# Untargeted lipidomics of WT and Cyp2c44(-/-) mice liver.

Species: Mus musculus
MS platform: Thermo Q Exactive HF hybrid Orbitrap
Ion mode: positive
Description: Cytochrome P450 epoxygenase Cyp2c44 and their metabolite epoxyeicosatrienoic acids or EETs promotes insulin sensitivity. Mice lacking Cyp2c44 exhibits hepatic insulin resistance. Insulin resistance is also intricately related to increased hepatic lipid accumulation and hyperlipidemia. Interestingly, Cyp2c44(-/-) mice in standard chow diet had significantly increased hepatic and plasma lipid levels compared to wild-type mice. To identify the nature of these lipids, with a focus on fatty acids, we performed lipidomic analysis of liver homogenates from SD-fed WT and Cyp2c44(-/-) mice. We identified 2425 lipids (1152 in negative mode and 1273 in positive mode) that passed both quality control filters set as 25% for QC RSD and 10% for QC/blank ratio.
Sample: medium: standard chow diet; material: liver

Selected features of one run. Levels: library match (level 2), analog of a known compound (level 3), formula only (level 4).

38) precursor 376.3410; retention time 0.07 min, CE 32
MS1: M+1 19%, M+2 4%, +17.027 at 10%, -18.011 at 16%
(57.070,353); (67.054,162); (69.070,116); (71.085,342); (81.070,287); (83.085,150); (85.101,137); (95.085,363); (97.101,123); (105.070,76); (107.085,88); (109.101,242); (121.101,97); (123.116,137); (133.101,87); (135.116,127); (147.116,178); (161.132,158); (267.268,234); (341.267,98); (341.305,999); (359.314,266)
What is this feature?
Fragments: 341.305 C21H41O3+, 95.085 C7H11+. Level 3: C21H42O4 | [M+NH4]+ | MG 18:0 or isomer. Branching and the place of the chain on the backbone are not determined.

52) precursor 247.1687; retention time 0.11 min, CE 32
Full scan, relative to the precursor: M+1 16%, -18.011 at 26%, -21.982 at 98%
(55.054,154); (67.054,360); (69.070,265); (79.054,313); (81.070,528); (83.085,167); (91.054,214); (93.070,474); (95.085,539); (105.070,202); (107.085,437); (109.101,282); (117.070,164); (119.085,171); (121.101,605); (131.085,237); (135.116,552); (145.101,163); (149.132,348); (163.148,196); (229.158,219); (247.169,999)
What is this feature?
Fragment formulas: 135.116 C10H15+, 95.085 C7H11+, 81.070 C6H9+. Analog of FA 18:4; mass difference -30.0470, -C2H6. Formula C16H22O2, [M+H]+. The link is tentative.

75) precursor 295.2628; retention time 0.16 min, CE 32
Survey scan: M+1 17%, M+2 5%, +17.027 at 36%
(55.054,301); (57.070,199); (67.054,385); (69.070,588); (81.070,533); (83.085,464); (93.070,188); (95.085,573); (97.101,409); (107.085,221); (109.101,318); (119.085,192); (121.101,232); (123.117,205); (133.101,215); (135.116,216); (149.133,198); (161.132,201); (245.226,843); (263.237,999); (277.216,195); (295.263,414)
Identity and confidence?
Peaks explained: 263.237 C18H31O+, 245.226 C18H29+, 95.085 C7H11+, 69.070 C5H9+. The ion is C19H35O2+.

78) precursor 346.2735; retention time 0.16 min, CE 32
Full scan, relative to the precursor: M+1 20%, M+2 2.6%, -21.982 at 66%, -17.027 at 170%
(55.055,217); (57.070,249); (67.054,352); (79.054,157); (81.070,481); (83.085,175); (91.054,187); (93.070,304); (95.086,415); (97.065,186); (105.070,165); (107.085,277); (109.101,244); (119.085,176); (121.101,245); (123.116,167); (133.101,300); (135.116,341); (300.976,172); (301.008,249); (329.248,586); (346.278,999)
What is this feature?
Not annotated.

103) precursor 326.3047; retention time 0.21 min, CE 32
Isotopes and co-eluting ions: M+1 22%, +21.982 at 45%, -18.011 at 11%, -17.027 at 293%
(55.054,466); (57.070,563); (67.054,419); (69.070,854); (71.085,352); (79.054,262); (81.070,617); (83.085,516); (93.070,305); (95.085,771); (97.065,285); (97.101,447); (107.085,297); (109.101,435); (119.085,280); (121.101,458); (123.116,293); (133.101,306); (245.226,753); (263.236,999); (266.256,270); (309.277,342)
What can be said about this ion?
Main product ions: 263.236 C18H31O+, 95.085 C7H11+, 69.070 C5H9+. The ion is C20H40NO2+.

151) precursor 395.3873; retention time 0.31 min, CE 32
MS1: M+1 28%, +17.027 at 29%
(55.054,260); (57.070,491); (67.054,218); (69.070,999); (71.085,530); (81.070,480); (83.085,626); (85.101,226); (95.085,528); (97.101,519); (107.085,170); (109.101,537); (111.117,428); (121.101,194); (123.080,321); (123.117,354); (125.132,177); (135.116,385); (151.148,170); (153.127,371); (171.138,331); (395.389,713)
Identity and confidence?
Fragment formulas: 109.101 C8H13+, 97.101 C7H13+, 95.085 C7H11+, 83.085 C6H11+, 71.085 C5H11+, 69.070 C5H9+. The ion is C26H51O2+.

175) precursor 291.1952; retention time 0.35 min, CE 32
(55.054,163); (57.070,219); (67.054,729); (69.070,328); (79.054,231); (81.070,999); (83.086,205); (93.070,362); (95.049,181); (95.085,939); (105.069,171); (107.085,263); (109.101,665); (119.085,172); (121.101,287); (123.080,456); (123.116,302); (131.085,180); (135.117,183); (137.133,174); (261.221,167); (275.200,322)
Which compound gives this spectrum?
Fragments: 95.085 C7H11+, 81.070 C6H9+. The ion is C18H27O3+.

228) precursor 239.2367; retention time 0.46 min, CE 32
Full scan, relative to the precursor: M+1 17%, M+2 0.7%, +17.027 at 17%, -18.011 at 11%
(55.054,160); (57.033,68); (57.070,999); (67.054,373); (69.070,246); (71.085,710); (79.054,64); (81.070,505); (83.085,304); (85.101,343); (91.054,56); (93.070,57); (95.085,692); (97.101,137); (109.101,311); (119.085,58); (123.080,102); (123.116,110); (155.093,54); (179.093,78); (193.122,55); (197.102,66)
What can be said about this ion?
Main product ions: 95.085 C7H11+, 71.085 C5H11+, 57.070 C4H9+. The ion is C16H31O+.

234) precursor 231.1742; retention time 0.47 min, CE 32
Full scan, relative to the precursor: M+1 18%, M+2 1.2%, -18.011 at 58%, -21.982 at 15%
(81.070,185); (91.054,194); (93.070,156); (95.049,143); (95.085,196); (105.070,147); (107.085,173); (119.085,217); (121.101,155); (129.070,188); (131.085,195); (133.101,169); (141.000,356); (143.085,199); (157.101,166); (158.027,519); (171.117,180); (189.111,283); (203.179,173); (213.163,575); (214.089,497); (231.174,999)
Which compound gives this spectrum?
Fragments: 213.163 C16H21+, 143.085 C11H11+, 119.085 C9H11+. The ion is C16H23O+.

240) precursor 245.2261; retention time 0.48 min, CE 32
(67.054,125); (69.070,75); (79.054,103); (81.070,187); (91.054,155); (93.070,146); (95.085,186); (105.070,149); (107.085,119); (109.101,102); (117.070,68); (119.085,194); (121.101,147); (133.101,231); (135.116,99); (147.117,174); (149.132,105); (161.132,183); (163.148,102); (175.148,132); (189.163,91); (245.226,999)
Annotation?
Fragments: 133.101 C10H13+, 119.085 C9H11+. The ion is C18H29+.

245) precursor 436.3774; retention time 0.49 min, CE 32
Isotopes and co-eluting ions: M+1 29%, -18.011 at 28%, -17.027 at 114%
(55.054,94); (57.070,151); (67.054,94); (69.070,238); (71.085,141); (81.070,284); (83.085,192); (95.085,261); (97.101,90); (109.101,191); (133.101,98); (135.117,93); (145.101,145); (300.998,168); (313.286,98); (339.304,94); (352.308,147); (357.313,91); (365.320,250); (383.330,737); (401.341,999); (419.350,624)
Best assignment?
Assigned ions: 419.350 C27H47O3+, 401.341 C27H45O2+, 383.330 C27H43O+, 365.320 C27H41+, 95.085 C7H11+, 81.070 C6H9+. C27H50NO3+; most likely C27H46O3 as [M+NH4]+. No structure assigned.

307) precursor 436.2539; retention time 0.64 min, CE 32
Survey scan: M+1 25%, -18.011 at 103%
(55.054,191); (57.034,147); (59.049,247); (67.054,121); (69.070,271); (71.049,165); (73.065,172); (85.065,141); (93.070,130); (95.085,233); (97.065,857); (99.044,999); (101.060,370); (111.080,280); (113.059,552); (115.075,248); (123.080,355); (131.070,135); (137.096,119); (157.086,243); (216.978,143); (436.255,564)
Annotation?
Fragments: 113.059 C6H9O2+, 111.080 C7H11O+, 101.060 C5H9O2+, 99.044 C5H7O2+, 97.065 C6H9O+, 69.070 C5H9+. C20H38NO9+; most likely C20H34O9 as [M+NH4]+. No structure assigned.

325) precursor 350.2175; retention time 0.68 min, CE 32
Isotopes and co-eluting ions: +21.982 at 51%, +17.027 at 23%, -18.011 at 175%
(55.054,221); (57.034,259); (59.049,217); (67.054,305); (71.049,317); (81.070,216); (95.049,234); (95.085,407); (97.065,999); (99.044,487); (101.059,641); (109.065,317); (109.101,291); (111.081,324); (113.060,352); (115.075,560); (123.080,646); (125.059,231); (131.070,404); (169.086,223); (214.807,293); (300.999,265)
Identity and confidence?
Main product ions: 115.075 C6H11O2+, 101.059 C5H9O2+, 97.065 C6H9O+. C16H32NO7+; most likely C16H28O7 as [M+NH4]+. No structure assigned.

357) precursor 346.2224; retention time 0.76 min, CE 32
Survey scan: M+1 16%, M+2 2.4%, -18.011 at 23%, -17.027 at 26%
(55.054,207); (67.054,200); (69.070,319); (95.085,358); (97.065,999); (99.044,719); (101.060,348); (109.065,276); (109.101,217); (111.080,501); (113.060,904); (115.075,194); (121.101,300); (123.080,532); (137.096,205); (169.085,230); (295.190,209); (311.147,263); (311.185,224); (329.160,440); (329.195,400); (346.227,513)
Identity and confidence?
No annotation.

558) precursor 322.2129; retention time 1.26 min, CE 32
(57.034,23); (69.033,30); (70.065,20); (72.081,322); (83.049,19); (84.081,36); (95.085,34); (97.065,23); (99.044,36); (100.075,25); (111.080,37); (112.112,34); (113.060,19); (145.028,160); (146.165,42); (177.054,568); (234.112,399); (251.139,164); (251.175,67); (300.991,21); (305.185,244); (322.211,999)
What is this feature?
Main product ions: 305.185 C17H25N2O3+, 251.139 C13H19N2O3+, 234.112 C13H16NO3+, 177.054 C10H9O3+, 145.028 C9H5O2+, 72.081 C4H10N+. C17H28N3O3+; most likely C17H27N3O3 as [M+H]+. No structure assigned.
Candidates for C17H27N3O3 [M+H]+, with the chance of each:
  COc1cc(C=CC(=O)NCCCNCCCCN)ccc1O (in silico): 0.18
  COc1cc(C=CC(=O)NCCCCNCCCN)ccc1O: 0.16
  something else: 0.66

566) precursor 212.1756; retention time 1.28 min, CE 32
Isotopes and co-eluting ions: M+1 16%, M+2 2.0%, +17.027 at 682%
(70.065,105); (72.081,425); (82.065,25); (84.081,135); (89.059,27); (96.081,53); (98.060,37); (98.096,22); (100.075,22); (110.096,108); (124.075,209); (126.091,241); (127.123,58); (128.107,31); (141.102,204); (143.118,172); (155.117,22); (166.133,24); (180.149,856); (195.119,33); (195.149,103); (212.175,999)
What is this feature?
Main product ions: 180.149 C10H18N3+, 72.081 C4H10N+. The ion is C11H22N3O+.

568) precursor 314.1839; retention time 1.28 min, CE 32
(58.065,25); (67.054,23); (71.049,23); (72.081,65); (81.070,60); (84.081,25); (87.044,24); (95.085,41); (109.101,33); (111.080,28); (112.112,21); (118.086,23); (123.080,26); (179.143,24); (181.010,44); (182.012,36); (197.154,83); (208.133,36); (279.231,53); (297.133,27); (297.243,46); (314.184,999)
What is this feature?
C16H25N3NaO2+; most likely C16H25N3O2 as [M+Na]+. No structure assigned. Another ion of the same compound would help confirm this.

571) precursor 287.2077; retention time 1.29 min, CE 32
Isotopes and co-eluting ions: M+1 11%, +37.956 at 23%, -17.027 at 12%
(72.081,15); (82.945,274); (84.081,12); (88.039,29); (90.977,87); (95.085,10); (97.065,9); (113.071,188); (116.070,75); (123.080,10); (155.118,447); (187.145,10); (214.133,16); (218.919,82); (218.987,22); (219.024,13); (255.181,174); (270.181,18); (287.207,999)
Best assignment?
Peaks explained: 255.181 C12H23N4O2+, 155.118 C8H15N2O+, 113.071 C5H9N2O+. The ion is C13H27N4O3+.

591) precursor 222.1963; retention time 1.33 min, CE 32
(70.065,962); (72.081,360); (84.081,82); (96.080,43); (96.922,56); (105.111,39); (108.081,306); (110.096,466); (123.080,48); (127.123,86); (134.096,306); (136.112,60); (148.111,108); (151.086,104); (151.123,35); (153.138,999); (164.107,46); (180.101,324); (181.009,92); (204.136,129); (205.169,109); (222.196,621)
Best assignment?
Assigned ions: 153.138 C9H17N2+, 70.065 C4H8N+. The ion is C13H24N3+.

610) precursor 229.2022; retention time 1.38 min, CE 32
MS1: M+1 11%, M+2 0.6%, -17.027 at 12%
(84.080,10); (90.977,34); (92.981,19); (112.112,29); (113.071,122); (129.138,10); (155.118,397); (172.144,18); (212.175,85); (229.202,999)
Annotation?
Peaks explained: 212.175 C11H22N3O+, 172.144 C8H18N3O+, 155.118 C8H15N2O+, 113.071 C5H9N2O+, 112.112 C7H14N+. C11H25N4O+; most likely C11H24N4O as [M+H]+. No structure assigned.
Candidates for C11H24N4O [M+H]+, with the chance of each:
  NCCCNCCCCN1CCCNC1=O (in silico): 0.15
  N-(3-aminopropyl)-N'-(3-isocyanatopropyl)butane-1,4-diamine, NCCCNCCCCNCCCN=C=O: 0.03
  something else: 0.82

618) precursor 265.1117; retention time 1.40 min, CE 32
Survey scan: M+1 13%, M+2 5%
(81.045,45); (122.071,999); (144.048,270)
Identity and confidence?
Main product ions: 144.048 C6H10NOS+, 122.071 C6H8N3+, 81.045 C4H5N2+. The ion is C12H17N4OS+.

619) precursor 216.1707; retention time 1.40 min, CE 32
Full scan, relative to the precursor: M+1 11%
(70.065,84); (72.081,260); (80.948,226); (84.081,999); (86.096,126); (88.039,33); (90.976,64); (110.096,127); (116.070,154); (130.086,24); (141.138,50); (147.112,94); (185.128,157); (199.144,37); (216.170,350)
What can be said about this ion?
C10H22N3O2+; most likely C10H21N3O2 as [M+H]+. No structure assigned.

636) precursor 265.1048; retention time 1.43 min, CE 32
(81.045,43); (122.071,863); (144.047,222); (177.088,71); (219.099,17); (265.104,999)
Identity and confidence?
The ion is C12H18NaO5+. Another ion of the same compound would help confirm this.

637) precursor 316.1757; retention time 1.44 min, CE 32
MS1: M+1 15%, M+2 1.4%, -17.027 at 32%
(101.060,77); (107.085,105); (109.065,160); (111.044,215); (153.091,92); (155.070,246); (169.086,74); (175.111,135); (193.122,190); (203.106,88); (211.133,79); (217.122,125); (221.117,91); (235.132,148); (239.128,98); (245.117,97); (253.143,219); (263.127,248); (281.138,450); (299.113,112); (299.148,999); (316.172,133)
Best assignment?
C15H26NO6+; most likely C15H22O6 as [M+NH4]+. No structure assigned.

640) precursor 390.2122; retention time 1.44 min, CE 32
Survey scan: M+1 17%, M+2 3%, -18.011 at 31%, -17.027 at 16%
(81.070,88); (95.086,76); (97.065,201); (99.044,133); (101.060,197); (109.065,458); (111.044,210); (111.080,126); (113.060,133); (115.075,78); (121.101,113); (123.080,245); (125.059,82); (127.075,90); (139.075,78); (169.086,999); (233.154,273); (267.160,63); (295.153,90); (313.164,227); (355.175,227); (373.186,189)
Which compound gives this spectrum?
Assigned ions: 355.175 C18H27O7+, 313.164 C16H25O6+, 233.154 C15H21O2+, 169.086 C9H13O3+, 111.044 C6H7O2+, 109.065 C7H9O+. C18H32NO8+; most likely C18H28O8 as [M+NH4]+. No structure assigned.
